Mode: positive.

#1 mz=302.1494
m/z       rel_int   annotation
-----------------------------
159.0918  1.00      C10H11N2+
285.1231  0.62      C16H17N2O3+ loss of NH3
170.0601  0.29      C11H8NO+
302.1499  0.27      C16H20N3O3+ precursor
132.0808  0.23      C9H10N+
114.0550  0.19
116.0706  0.19
144.0808  0.16      C10H10N+
188.0707  0.13
284.1106  0.12
Annotation: Formula C16H19N3O3, ion [M+H]+. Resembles trp-pro (NC(Cc1c[nH]c2ccccc12)C(=O)N1CCCC1C(=O)O) but not peak for peak; possibly an isomer. Class: Organic acids and derivatives > Carboxylic acids and derivatives. Retention 2.2 min.

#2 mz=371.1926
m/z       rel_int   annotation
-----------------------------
84.0446   1.00      C4H6NO+
129.0659  0.94      C5H9N2O2+
240.0980  0.61      C10H14N3O4+
86.0966   0.48      C5H12N+
132.1020  0.32      C6H14NO2+
212.1031  0.30      C9H14N3O3+
243.1340  0.22      C11H19N2O4+
195.0765  0.20      C9H11N2O3+
197.1286  0.19      C10H17N2O2+
223.0715  0.09      C10H11N2O4+
Annotation: Likely formula C16H26N4O6 ([M+H]+, ion C16H27N4O6+). Retention 1.9 min.
Chance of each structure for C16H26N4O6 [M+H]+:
- CC(C)CC(NC(=O)C(CCC(N)=O)NC(=O)C1CCC(=O)N1)C(=O)O (in silico), p=0.09
- CCC(C)C(NC(=O)C(CCC(N)=O)NC(=O)C1CCC(=O)N1)C(=O)O (in silico), p=0.03
- something else, p=0.88

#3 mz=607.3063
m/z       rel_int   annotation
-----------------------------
607.3059  1.00      C26H44N6NaO9+ precursor
508.2377  0.43      C21H35N5NaO8+ loss of C5H9NO
379.1953  0.12
282.1422  0.07
169.1336  0.05      C9H17N2O+
462.2318  0.05      C20H33N5NaO6+
179.0428  0.04      C6H8N2NaO3+
197.1287  0.04      C10H17N2O2+
432.2589  0.03
329.2257  0.03
Annotation: Likely formula C26H44N6O9 ([M+Na]+, ion C26H44N6NaO9+). Retention 2.0 min.

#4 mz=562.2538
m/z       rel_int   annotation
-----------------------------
183.1492  1.00      C10H19N2O+
316.1865  0.67      C14H26N3O5+
211.1441  0.57      C11H19N2O2+
171.0764  0.21      C7H11N2O3+
219.0799  0.18
247.0747  0.15
86.0965   0.14      C5H12N+
344.1275  0.12      C14H22N3O5S+
219.1342  0.06      C9H19N2O4+
298.1754  0.05
Annotation: Likely formula C23H39N5O9S ([M+H]+, ion C23H40N5O9S+). Retention 2.0 min.
Chance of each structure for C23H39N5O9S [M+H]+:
- CCC(C)C(NC(=O)C1CCCN1C(=O)C(CCSC)NC(=O)C(N)CC(=O)O)C(=O)NC(CO)C(=O)O (in silico), p=0.11
- CSCCC(NC(=O)C(N)CC(=O)O)C(=O)N1CCCC1C(=O)NC(CC(C)C)C(=O)NC(CO)C(=O)O (in silico), p=0.06
- something else, p=0.83

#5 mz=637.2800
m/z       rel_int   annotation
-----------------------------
350.1714  1.00      C17H24N3O5+
185.0922  0.52      C8H13N2O3+
217.0821  0.32      C8H13N2O5+
157.0973  0.29      C7H13N2O2+
253.1184  0.28      C12H17N2O4+
166.0863  0.13      C9H12NO2+
421.2079  0.12
169.1336  0.11      C9H17N2O+
189.0870  0.11      C7H13N2O4+
315.1738  0.10      C23H23O+
Annotation: Likely formula C28H40N6O11 ([M+H]+, ion C28H41N6O11+). Retention 2.2 min.
Chance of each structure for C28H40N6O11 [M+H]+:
- CC(NC(=O)C(CC(=O)O)NC(=O)C(N)C(C)O)C(=O)N1CCCC1C(=O)NC(CO)C(=O)NC(Cc1ccccc1)C(=O)O (in silico), p=0.10
- something else, p=0.90

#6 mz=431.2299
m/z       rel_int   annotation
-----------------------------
169.0973  1.00      C8H13N2O2+
120.0808  0.94      C8H10N+
141.1023  0.83      C7H13N2O+
116.0707  0.47      C5H10NO2+
316.1656  0.44      C17H22N3O3+
263.1390  0.40      C14H19N2O3+
247.1110  0.39
217.1338  0.25      C13H17N2O+
431.2294  0.25      C22H31N4O5+ precursor
245.1286  0.18      C14H17N2O2+
Annotation: Likely formula C22H30N4O5 ([M+H]+, ion C22H31N4O5+). Likely class: Polypeptides. Retention 2.2 min.
Chance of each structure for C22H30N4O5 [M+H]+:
- CC(N)C(=O)N1CCCC1C(=O)NC(Cc1ccccc1)C(=O)N1CCCC1C(=O)O (in silico), p=0.22
- something else, p=0.78

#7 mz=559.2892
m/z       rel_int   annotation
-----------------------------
86.0966   1.00      C5H12N+
104.0529  0.53      C4H10NS+
342.1844  0.50      C16H28N3O3S+
200.1026  0.47      C8H14N3O3+
183.1492  0.42      C10H19N2O+
201.0870  0.31      C8H13N2O4+
218.1142  0.26      C8H16N3O4+
181.0968  0.25      C9H13N2O2+
211.1441  0.19      C11H19N2O2+
201.1063  0.17
Annotation: Likely formula C24H42N6O7S ([M+H]+, ion C24H43N6O7S+). Retention 2.1 min.
Chance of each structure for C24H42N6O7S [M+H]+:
- CCC(C)C(NC(=O)C1CCCN1C(=O)C(N)CCSC)C(=O)NC(CCC(N)=O)C(=O)NC(C)C(=O)O, p=0.29
- CSCCC(N)C(=O)N1CCCC1C(=O)NC(CC(C)C)C(=O)NC(CCC(N)=O)C(=O)NC(C)C(=O)O (in silico), p=0.05
- something else, p=0.66

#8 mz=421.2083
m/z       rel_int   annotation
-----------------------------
141.1022  1.00      C7H13N2O+
169.0972  0.73      C8H13N2O2+
350.1713  0.49      C17H24N3O5+ loss of C3H5NO
253.1182  0.44      C12H17N2O4+
421.2079  0.42      C20H29N4O6+ precursor
185.0921  0.36      C8H13N2O3+
166.0863  0.34      C9H12NO2+
235.1078  0.32      C12H15N2O3+
157.0973  0.24      C7H13N2O2+
256.1291  0.23      C11H18N3O4+
Annotation: Likely formula C20H28N4O6 ([M+H]+, ion C20H29N4O6+). Retention 2.0 min.
Chance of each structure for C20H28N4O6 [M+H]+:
- CC(N)C(=O)N1CCCC1C(=O)NC(CO)C(=O)NC(Cc1ccccc1)C(=O)O (in silico), p=0.22
- something else, p=0.78

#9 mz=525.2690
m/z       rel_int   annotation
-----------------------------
244.1291  1.00      C10H18N3O4+
147.0763  0.33      C5H11N2O3+
110.0713  0.17      C5H8N3+
86.0965   0.12      C5H12N+
227.1004  0.09
130.0499  0.08      C5H8NO3+
226.1186  0.04      C10H16N3O3+
115.0865  0.04
357.2129  0.02
436.1830  0.01
Annotation: Composition C23H37N6O8+; not identified further. Retention 1.9 min.

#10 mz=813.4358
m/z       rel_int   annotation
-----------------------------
183.1492  1.00      C10H19N2O+
217.1185  0.83      C9H17N2O4+
312.1914  0.82      C15H26N3O4+
528.3030  0.70
211.1442  0.66      C11H19N2O2+
597.3243  0.38
318.1657  0.37      C13H24N3O6+
294.1809  0.27      C15H24N3O3+
215.1392  0.22      C10H19N2O3+
199.1077  0.19      C9H15N2O3+
Annotation: Likely formula C36H60N8O13 ([M+H]+, ion C36H61N8O13+). Retention 2.1 min.

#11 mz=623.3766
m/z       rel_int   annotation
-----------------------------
413.2395  1.00      C19H33N4O6+
316.1866  0.21      C14H26N3O5+
199.1077  0.15      C9H15N2O3+
183.1492  0.13      C10H19N2O+
219.1341  0.11      C9H19N2O4+
211.1442  0.11      C11H19N2O2+
623.3770  0.10      C30H51N6O8+ precursor
314.1707  0.09      C14H24N3O5+
171.1129  0.08      C8H15N2O2+
126.0550  0.07      C6H8NO2+
Annotation: Likely formula C30H50N6O8 ([M+H]+, ion C30H51N6O8+). Likely class: Polypeptides. Retention 2.2 min.
Chance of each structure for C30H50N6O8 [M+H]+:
- CCC(C)C(NC(=O)C1CCCN1)C(=O)N1CCCC1C(=O)N1CCCC1C(=O)NC(C(=O)NC(C(=O)O)C(C)C)C(C)O (in silico), p=0.18
- something else, p=0.82

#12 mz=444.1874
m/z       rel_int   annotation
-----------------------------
147.0765  1.00      C5H11N2O3+
130.0500  0.83      C5H8NO3+
86.0966   0.37      C5H12N+
84.0446   0.31      C4H6NO+
270.1235  0.24      C15H16N3O2+
130.0648  0.21      C9H8N+
187.0867  0.14      C11H11N2O+
132.0811  0.11      C9H10N+
101.0711  0.11      C4H9N2O+
280.1098  0.09
Annotation: Likely formula C21H25N5O6 ([M+H]+, ion C21H26N5O6+). Likely class: Carboxylic acids and derivatives. Retention 2.1 min.
Chance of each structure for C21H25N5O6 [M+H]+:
- NC(=O)CCC(NC(=O)C(Cc1c[nH]c2ccccc12)NC(=O)C1CCC(=O)N1)C(=O)O (in silico), p=0.19
- something else, p=0.81

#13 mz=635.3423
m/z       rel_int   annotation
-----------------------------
314.1706  1.00      C14H24N3O5+
217.1185  0.54      C9H17N2O4+
86.0965   0.18      C5H12N+
296.1600  0.12      C14H22N3O4+
427.2552  0.07      C20H35N4O6+
126.0550  0.06      C6H8NO2+
183.1492  0.06      C10H19N2O+
211.1441  0.06      C11H19N2O2+
419.2288  0.06
195.1129  0.05      C10H15N2O2+
Annotation: Likely formula C30H46N6O9 ([M+H]+, ion C30H47N6O9+). Likely class: Polypeptides. Retention 2.2 min.
Chance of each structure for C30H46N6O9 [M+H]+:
- CC(C)CC(NC(=O)C1CCCN1C(=O)C1CCC(=O)N1)C(=O)N1CCCC1C(=O)N1CCCC1C(=O)NC(C(=O)O)C(C)O (in silico), p=0.13
- CCC(C)C(NC(=O)C1CCCN1C(=O)C1CCC(=O)N1)C(=O)N1CCCC1C(=O)N1CCCC1C(=O)NC(C(=O)O)C(C)O (in silico), p=0.03
- something else, p=0.84

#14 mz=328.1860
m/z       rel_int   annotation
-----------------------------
118.0862  1.00      C5H12NO2+
183.1128  0.84      C9H15N2O2+
229.1546  0.78      C11H21N2O3+ loss of C4H5NO2
215.1391  0.72      C10H19N2O3+
86.0965   0.15      C5H12N+
84.0444   0.13      C4H6NO+
169.1335  0.13      C9H17N2O+
183.1482  0.12
197.1282  0.11      C10H17N2O2+
211.1437  0.10      C11H19N2O2+
Annotation: Likely formula C15H25N3O5 ([M+H]+, ion C15H26N3O5+). Retention 1.9 min.
Chance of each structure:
- CC(C)C(NC(=O)C(NC(=O)C1CCC(=O)N1)C(C)C)C(=O)O as [M+H]+ (in silico), p=0.19
- Glu-Val-Val, CC(C)C(NC(=O)C(NC(=O)C(N)CCC(=O)O)C(C)C)C(=O)O as [M+H-H2O]+, p=0.03
- something else, p=0.78

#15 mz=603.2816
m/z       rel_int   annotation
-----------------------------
183.1492  1.00      C10H19N2O+
357.2134  0.87
147.0764  0.78      C5H11N2O3+
211.1442  0.42      C11H19N2O2+
130.0499  0.24      C5H8NO3+
219.0802  0.20
171.0765  0.18      C7H11N2O3+
247.0748  0.16
344.1275  0.15      C14H22N3O5S+
260.1605  0.15      C11H22N3O4+
Annotation: Likely formula C25H42N6O9S ([M+H]+, ion C25H43N6O9S+). Likely class: Polypeptides. Retention 2.0 min.
Chance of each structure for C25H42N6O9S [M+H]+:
- CSCCC(NC(=O)C(N)CC(=O)O)C(=O)N1CCCC1C(=O)NC(CC(C)C)C(=O)NC(CCC(N)=O)C(=O)O (in silico), p=0.07
- CCC(C)C(NC(=O)C1CCCN1C(=O)C(CCSC)NC(=O)C(N)CC(=O)O)C(=O)NC(CCC(N)=O)C(=O)O (in silico), p=0.04
- something else, p=0.89

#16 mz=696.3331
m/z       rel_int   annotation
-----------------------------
696.3333  1.00      C32H47N7NaO9+ precursor
568.2742  0.21
425.2160  0.16
651.3117  0.14      C31H44N6NaO8+ loss of CH3NO
471.2220  0.09
679.3069  0.06      C32H44N6NaO9+ loss of NH3
308.1581  0.05      C13H23N3NaO4+
453.2080  0.02
481.2063  0.02
522.2683  0.02
Annotation: Likely formula C32H47N7O9 ([M+Na]+, ion C32H47N7NaO9+). Retention 1.9 min.
Chance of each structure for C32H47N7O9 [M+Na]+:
- CC(N)C(=O)NC(C(=O)N1CCCC1C(=O)NC(Cc1ccc(O)cc1)C(=O)N1CCCC1C(=O)NC(CCC(N)=O)C(=O)O)C(C)C, p=0.43
- CC(=O)NCCCCC(N)C(=O)N1CCCC1C(=O)NC(Cc1ccc(O)cc1)C(=O)N1CCCC1C(=O)NC(CCC(N)=O)C(=O)O (in silico), p=0.05
- something else, p=0.52

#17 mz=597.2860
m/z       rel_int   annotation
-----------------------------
229.1548  1.00      C11H21N2O3+
101.0710  0.21      C4H9N2O+
84.0445   0.20      C4H6NO+
369.1405  0.13      C15H21N4O7+
241.0822  0.11      C10H13N2O5+
183.1492  0.11      C10H19N2O+
132.1019  0.06      C6H14NO2+
86.0965   0.05      C5H12N+
181.0971  0.05      C9H13N2O2+
195.0763  0.05      C9H11N2O3+
Annotation: Likely formula C26H40N6O10 ([M+H]+, ion C26H41N6O10+). Retention 2.0 min.
Chance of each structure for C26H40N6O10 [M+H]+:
- CCC(C)C(NC(=O)C1CCCN1C(=O)C(CCC(N)=O)NC(=O)C(CCC(=O)O)NC(=O)C1CCC(=O)N1)C(=O)O (in silico), p=0.11
- CC(C)CC(NC(=O)C1CCCN1C(=O)C(CCC(N)=O)NC(=O)C(CCC(=O)O)NC(=O)C1CCC(=O)N1)C(=O)O (in silico), p=0.03
- something else, p=0.86

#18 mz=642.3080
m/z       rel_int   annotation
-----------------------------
212.1030  1.00      C9H14N3O3+
327.1662  0.66
86.0965   0.30      C5H12N+
184.1080  0.17      C8H14N3O2+
167.0817  0.13      C8H11N2O2+
213.0871  0.09      C9H13N2O4+
230.1136  0.07      C9H16N3O4+
116.0707  0.06      C5H10NO2+
196.0599  0.06      C9H10NO4+
310.1390  0.05      C14H20N3O5+
Annotation: Composition C27H44N7O11+; not identified further. Likely class: Polypeptides. Retention 2.0 min.

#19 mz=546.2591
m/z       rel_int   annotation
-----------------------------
86.0965   1.00      C5H12N+
340.1327  1.00      C15H22N3O4S+
104.0528  0.94      C4H10NS+
217.1371  0.81      C10H21N2OS+
181.0972  0.42      C9H13N2O2+
209.0922  0.37      C10H13N2O3+
425.2216  0.36
189.1234  0.26      C8H17N2O3+
245.1319  0.21
199.1076  0.20      C9H15N2O3+
Annotation: Likely formula C23H39N5O8S ([M+H]+, ion C23H40N5O8S+). Likely class: Polypeptides. Retention 2.0 min.
Chance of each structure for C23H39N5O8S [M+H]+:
- CSCCC(NC(=O)C1CCCN1C(=O)C(N)CCC(=O)O)C(=O)NC(CC(C)C)C(=O)NCC(=O)O (in silico), p=0.12
- CCC(C)C(NC(=O)C(CCSC)NC(=O)C1CCCN1C(=O)C(N)CCC(=O)O)C(=O)NCC(=O)O (in silico), p=0.04
- something else, p=0.84

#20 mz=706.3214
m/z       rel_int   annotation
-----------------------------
428.2141  1.00      C18H30N5O7+
331.1612  0.25      C13H23N4O6+
226.1187  0.20      C10H16N3O3+
251.1214  0.12      C13H19N2OS+
216.0983  0.12      C8H14N3O4+
217.0821  0.10      C8H13N2O5+
279.1158  0.07
323.1711  0.07
126.0549  0.06      C6H8NO2+
115.0866  0.06      C5H11N2O+
Annotation: Likely formula C32H47N7O9S ([M+H]+, ion C32H48N7O9S+). Retention 2.2 min.
Chance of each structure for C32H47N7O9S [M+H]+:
- CSCCC(N)C(=O)NC(Cc1ccccc1)C(=O)N1CCCC1C(=O)N1CCCC1C(=O)NC(CCC(N)=O)C(=O)NC(CO)C(=O)O (in silico), p=0.19
- something else, p=0.81

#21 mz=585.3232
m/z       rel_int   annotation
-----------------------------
344.1819  1.00      C15H26N3O6+
227.1028  0.54      C10H15N2O4+
86.0965   0.42      C5H12N+
199.1077  0.37      C9H15N2O3+
226.1188  0.33      C10H16N3O3+
585.3209  0.22      C26H45N6O9+ precursor
229.1183  0.22      C10H17N2O4+
101.0710  0.19      C4H9N2O+
131.1179  0.18      C6H15N2O+
242.1500  0.15      C11H20N3O3+
Annotation: Likely formula C26H44N6O9 ([M+H]+, ion C26H45N6O9+). Likely class: Carboxylic acids and derivatives. Retention 2.0 min.
Chance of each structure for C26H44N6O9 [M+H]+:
- CC(C)CC(N)C(=O)NC(CCC(N)=O)C(=O)N1CCCC1C(=O)NC(CCC(=O)O)C(=O)NC(C(=O)O)C(C)C (in silico), p=0.11
- CCC(C)C(N)C(=O)NC(CCC(N)=O)C(=O)N1CCCC1C(=O)NC(CCC(=O)O)C(=O)NC(C(=O)O)C(C)C (in silico), p=0.07
- something else, p=0.82

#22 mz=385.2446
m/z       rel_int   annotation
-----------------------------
155.0815  1.00      C7H11N2O2+
127.0865  0.84      C6H11N2O+
86.0965   0.37      C5H12N+
215.1392  0.35      C10H19N2O3+
268.1654  0.23      C13H22N3O3+
240.1706  0.16      C12H22N3O2+
183.1491  0.06      C10H19N2O+
385.2443  0.06      C18H33N4O5+ precursor
272.1602  0.06      C12H22N3O4+
231.1705  0.04
Annotation: Likely formula C18H32N4O5 ([M+H]+, ion C18H33N4O5+). Likely class: Polypeptides. Retention 1.9 min.

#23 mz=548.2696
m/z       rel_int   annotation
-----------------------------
227.1028  1.00      C10H15N2O4+
286.1759  0.88      C13H24N3O4+
183.1492  0.62      C10H19N2O+
548.2691  0.61      C24H39N5NaO8+ precursor
199.1077  0.52      C9H15N2O3+
211.1442  0.42      C11H19N2O2+
326.1710  0.37      C15H24N3O5+
449.2008  0.26      C19H30N4NaO7+ loss of C5H9NO
120.0808  0.22      C8H10N+
136.0758  0.22      C8H10NO+
Annotation: Composition C24H39N5NaO8+; not identified further. Another ion of the same compound would help confirm this. Retention 2.2 min.

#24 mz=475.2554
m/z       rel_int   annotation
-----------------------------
136.0757  1.00      C8H10NO+
197.1284  0.90      C10H17N2O2+
233.1285  0.83      C13H17N2O2+
169.1336  0.72      C9H17N2O+
116.0706  0.58      C5H10NO2+
475.2553  0.55      C24H35N4O6+ precursor
261.1233  0.52      C14H17N2O3+
279.1336  0.50      C14H19N2O4+
360.1918  0.37      C19H26N3O4+
376.1870  0.22      C19H26N3O5+ loss of C5H9NO
Annotation: Likely formula C24H34N4O6 ([M+H]+, ion C24H35N4O6+). Retention 2.0 min.
Chance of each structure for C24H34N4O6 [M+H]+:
- CC(C)C(N)C(=O)N1CCCC1C(=O)NC(Cc1ccc(O)cc1)C(=O)N1CCCC1C(=O)O (in silico), p=0.23
- something else, p=0.77

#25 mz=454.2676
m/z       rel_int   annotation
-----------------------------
226.1187  1.00      C10H16N3O3+
101.0710  0.76      C4H9N2O+
454.2675  0.45      C21H36N5O6+ precursor
183.1491  0.43      C10H19N2O+
227.1030  0.39      C10H15N2O4+
84.0446   0.35      C4H6NO+
341.1826  0.30      C15H25N4O5+
86.0966   0.26      C5H12N+
116.0707  0.25      C5H10NO2+
339.2033  0.25      C16H27N4O4+
Annotation: Likely formula C21H35N5O6 ([M+H]+, ion C21H36N5O6+). Retention 1.9 min.

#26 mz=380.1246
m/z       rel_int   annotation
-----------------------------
380.1252  1.00      C15H23N3NaO5S+ precursor
283.0721  0.30      C10H16N2NaO4S+ loss of C5H7NO
138.0526  0.24      C5H9NNaO2+
265.0617  0.07      C10H14N2NaO3S+
120.0807  0.03      C8H10N+
249.0983  0.03
86.0966   0.02      C5H12N+
237.0666  0.02      C9H14N2NaO2S+
233.1658  0.01      C14H21N2O+
332.1228  0.01      C14H19N3NaO5+ loss of CH4S
Annotation: Likely formula C15H23N3O5S ([M+Na]+, ion C15H23N3NaO5S+). Retention 2.0 min.
Chance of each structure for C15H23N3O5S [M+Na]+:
- CSCCC(NC(=O)C1CCC(=O)N1)C(=O)N1CCCC1C(=O)O (in silico), p=0.20
- something else, p=0.80

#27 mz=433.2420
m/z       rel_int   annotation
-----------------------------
433.2426  1.00      C20H34N4NaO5+ precursor
187.1078  0.75      C8H15N2O3+
116.0706  0.70      C5H10NO2+
334.1736  0.65      C15H25N3NaO4+ loss of C5H9NO
219.1495  0.65      C13H19N2O+
120.0808  0.55      C8H10N+
247.1441  0.52      C14H19N2O2+
237.1214  0.18      C10H18N2NaO3+
318.1811  0.17      C17H24N3O3+
86.0965   0.07      C5H12N+
Annotation: Likely formula C20H34N4O5 ([M+Na]+, ion C20H34N4NaO5+). Retention 2.1 min.

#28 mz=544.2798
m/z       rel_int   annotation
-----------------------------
544.2800  1.00      C24H42N5O7S+ precursor
181.0972  0.30      C9H13N2O2+
173.1285  0.25      C8H17N2O2+
199.1076  0.21      C9H15N2O3+
171.1128  0.17      C8H15N2O2+
98.0601   0.16      C5H8NO+
126.0550  0.15      C6H8NO2+
201.1234  0.13      C9H17N2O3+
447.2273  0.13      C19H35N4O6S+ loss of C5H7NO
296.1602  0.13      C14H22N3O4+
Annotation: Likely formula C24H41N5O7S ([M+H]+, ion C24H42N5O7S+). Retention 2.0 min.
Chance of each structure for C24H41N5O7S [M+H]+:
- CSCCC(NC(=O)C(NC(=O)C(NC(=O)C1CCCN1C(=O)C1CCCN1)C(C)O)C(C)C)C(=O)O (in silico), p=0.22
- something else, p=0.78

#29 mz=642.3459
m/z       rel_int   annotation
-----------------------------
226.1187  1.00      C10H16N3O3+
472.2402  0.96      C20H34N5O8+
115.0866  0.41      C5H11N2O+
355.1614  0.33
198.1237  0.22      C9H16N3O2+
118.0862  0.12      C5H12NO2+
357.1770  0.10
455.2134  0.10      C20H31N4O8+
258.1083  0.07      C10H16N3O5+
525.2663  0.07      C23H37N6O8+
Annotation: Likely formula C28H47N7O10 ([M+H]+, ion C28H48N7O10+). Retention 2.2 min.
Chance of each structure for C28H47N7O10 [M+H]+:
- CCC(C)C(NC(=O)CN)C(=O)N1CCCC1C(=O)NC(CCC(N)=O)C(=O)NC(CCC(=O)O)C(=O)NC(C(=O)O)C(C)C (in silico), p=0.10
- something else, p=0.90

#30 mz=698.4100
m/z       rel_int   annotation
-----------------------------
183.1492  1.00      C10H19N2O+
312.1913  0.87      C15H26N3O4+
217.1185  0.77      C9H17N2O4+
211.1441  0.68      C11H19N2O2+
528.3028  0.48      C24H42N5O8+
318.1656  0.33      C13H24N3O6+
482.2978  0.28
294.1809  0.27      C15H24N3O3+
268.1654  0.21      C13H22N3O3+
383.2294  0.20
Annotation: Likely formula C32H55N7O10 ([M+H]+, ion C32H56N7O10+). Likely class: Polypeptides. Retention 2.0 min.

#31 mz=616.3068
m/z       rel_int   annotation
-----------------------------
616.3068  1.00      C27H43N7NaO8+ precursor
527.2953  0.41      C25H40N6NaO5+ loss of C2H3NO3
599.2806  0.41      C27H40N6NaO8+ loss of NH3
359.2057  0.23
502.2640  0.16
501.2798  0.06      C23H38N6NaO5+
405.2115  0.04      C18H30N4NaO5+
456.2580  0.03
511.3016  0.02
373.2215  0.02
Annotation: Likely formula C27H43N7O8 ([M+Na]+, ion C27H43N7NaO8+). Likely class: Polypeptides. Retention 1.9 min.

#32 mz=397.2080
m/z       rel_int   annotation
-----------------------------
229.1547  1.00      C11H21N2O3+
351.2028  0.68      C17H27N4O4+ loss of CH2O2
266.1133  0.65      C12H16N3O4+
183.1492  0.60      C10H19N2O+
183.0764  0.12      C8H11N2O3+
169.0607  0.08      C7H9N2O3+
238.1186  0.07      C11H16N3O3+
84.0445   0.06      C4H6NO+
141.0657  0.05      C6H9N2O2+
379.1976  0.03
Annotation: Likely formula C18H28N4O6 ([M+H]+, ion C18H29N4O6+). Likely class: Polypeptides. Retention 2.1 min.
Chance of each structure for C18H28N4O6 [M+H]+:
- CCC(C)C(NC(=O)C1CCCN1C(=O)CNC(=O)C1CCC(=O)N1)C(=O)O (in silico), p=0.18
- CC(C)CC(NC(=O)C1CCCN1C(=O)CNC(=O)C1CCC(=O)N1)C(=O)O (in silico), p=0.05
- something else, p=0.77

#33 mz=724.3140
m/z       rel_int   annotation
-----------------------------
437.2031  1.00
120.0808  0.79      C8H10N+
185.0921  0.53      C8H13N2O3+
217.0817  0.52      C8H13N2O5+
167.0816  0.50      C8H11N2O2+
157.0974  0.37      C7H13N2O2+
207.1129  0.32      C11H15N2O2+
253.1182  0.32      C12H17N2O4+
314.1503  0.25      C17H20N3O3+
235.1078  0.23      C12H15N2O3+
Annotation: Likely formula C31H45N7O13 ([M+H]+, ion C31H46N7O13+). Retention 2.0 min.

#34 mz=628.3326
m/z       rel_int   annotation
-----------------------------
415.2188  1.00      C18H31N4O7+
284.1239  0.42      C12H18N3O5+
155.0815  0.38      C7H11N2O2+
243.1339  0.19      C11H19N2O4+
186.1237  0.15      C8H16N3O2+
127.0866  0.10      C6H11N2O+
197.1285  0.09      C10H17N2O2+
187.0714  0.09      C7H11N2O4+
256.1291  0.07      C11H18N3O4+
132.1019  0.05      C6H14NO2+
Annotation: Likely formula C27H45N7O10 ([M+H]+, ion C27H46N7O10+). Retention 2.1 min.
Chance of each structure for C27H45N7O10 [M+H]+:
- CCC(C)C(NC(=O)C(CCC(=O)O)NC(=O)CNC(=O)C1CCCN1C(=O)C(NC(=O)C(N)CC(N)=O)C(C)C)C(=O)O (in silico), p=0.08
- CC(C)CC(NC(=O)C(CCC(=O)O)NC(=O)CNC(=O)C1CCCN1C(=O)C(NC(=O)C(N)CC(N)=O)C(C)C)C(=O)O (in silico), p=0.03
- something else, p=0.89

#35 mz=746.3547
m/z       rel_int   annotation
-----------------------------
217.1337  1.00      C13H17N2O+
244.1656  0.82      C11H22N3O3+
746.3545  0.82      C35H52N7O9S+ precursor
682.3564  0.53      C34H48N7O8+ loss of CH4OS
129.1022  0.31      C6H13N2O+
147.1128  0.27      C6H15N2O2+
226.1554  0.26      C11H20N3O2+
259.0744  0.25
84.0809   0.23      C5H10N+
167.0815  0.17      C8H11N2O2+
Annotation: Likely formula C35H51N7O9S ([M+H]+, ion C35H52N7O9S+). Retention 2.1 min.
Chance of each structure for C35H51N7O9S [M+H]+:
- CS(=O)CCC(NC(=O)C1CCC(=O)N1)C(=O)N1CCCC1C(=O)NC(Cc1ccccc1)C(=O)N1CCCC1C(=O)NC(CCCCN)C(=O)O (in silico), p=0.21
- something else, p=0.79

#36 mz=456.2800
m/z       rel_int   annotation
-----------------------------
357.2134  1.00      C16H29N4O5+ loss of C5H9NO
226.1188  0.80      C10H16N3O3+
456.2818  0.65      C21H38N5O6+ precursor
242.1499  0.62      C11H20N3O3+
197.1285  0.51      C10H17N2O2+
243.1339  0.45      C11H19N2O4+
169.1336  0.34      C9H17N2O+
101.0710  0.33      C4H9N2O+
115.0866  0.30      C5H11N2O+
260.1605  0.22      C11H22N3O4+
Annotation: Likely formula C21H37N5O6 ([M+H]+, ion C21H38N5O6+). Retention 2.2 min.
Chance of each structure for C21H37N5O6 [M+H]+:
- CC(C)CC(NC(=O)C(CCC(N)=O)NC(=O)C1CCCN1C(=O)C(N)C(C)C)C(=O)O (in silico), p=0.15
- CCC(C)C(NC(=O)C(CCC(N)=O)NC(=O)C1CCCN1C(=O)C(N)C(C)C)C(=O)O (in silico), p=0.05
- something else, p=0.80

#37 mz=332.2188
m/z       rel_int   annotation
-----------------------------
86.0965   1.00      C5H12N+
219.1341  0.56      C9H19N2O4+
187.1441  0.54      C9H19N2O2+
215.1393  0.51      C10H19N2O3+
142.1227  0.29      C8H16NO+
173.1285  0.11      C8H17N2O2+
118.0863  0.10      C5H12NO2+
201.1234  0.08      C9H17N2O3+
197.1284  0.06      C10H17N2O2+
110.0713  0.06      C5H8N3+
Annotation: Likely formula C15H29N3O5 ([M+H]+, ion C15H30N3O5+). Retention 1.9 min.
Chance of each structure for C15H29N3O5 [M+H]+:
- Ile-Thr-Val, CCC(C)C(N)C(=O)NC(C(=O)NC(C(=O)O)C(C)C)C(C)O, p=0.28
- Leu-Thr-Val, CC(C)CC(N)C(=O)NC(C(=O)NC(C(=O)O)C(C)C)C(C)O, p=0.18
- something else, p=0.54

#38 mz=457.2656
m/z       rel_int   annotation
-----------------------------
231.1704  1.00      C11H23N2O3+
181.0972  0.81      C9H13N2O2+
209.0921  0.64      C10H13N2O3+
86.0965   0.44      C5H12N+
280.1653  0.43      C14H22N3O3+
169.1336  0.26      C9H17N2O+
199.1076  0.20      C9H15N2O3+
132.1018  0.18      C6H14NO2+
197.1285  0.17      C10H17N2O2+
84.0445   0.14      C4H6NO+
Annotation: Likely formula C21H36N4O7 ([M+H]+, ion C21H37N4O7+). Likely class: Polypeptides. Retention 2.2 min.
Chance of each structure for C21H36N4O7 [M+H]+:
- CC(C)CC(NC(=O)C(NC(=O)C1CCCN1C(=O)C(N)CCC(=O)O)C(C)C)C(=O)O (in silico), p=0.06
- CCC(C)C(NC(=O)C(NC(=O)C1CCCN1C(=O)C(N)CCC(=O)O)C(C)C)C(=O)O (in silico), p=0.05
- something else, p=0.89

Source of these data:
Listed for the study as a whole: Pseudomonas, Bacillus
Instrument: Q Exactive
Time: 96 h
Medium: LB agar
Data set: Pseud Bac timecourse 2
Accession: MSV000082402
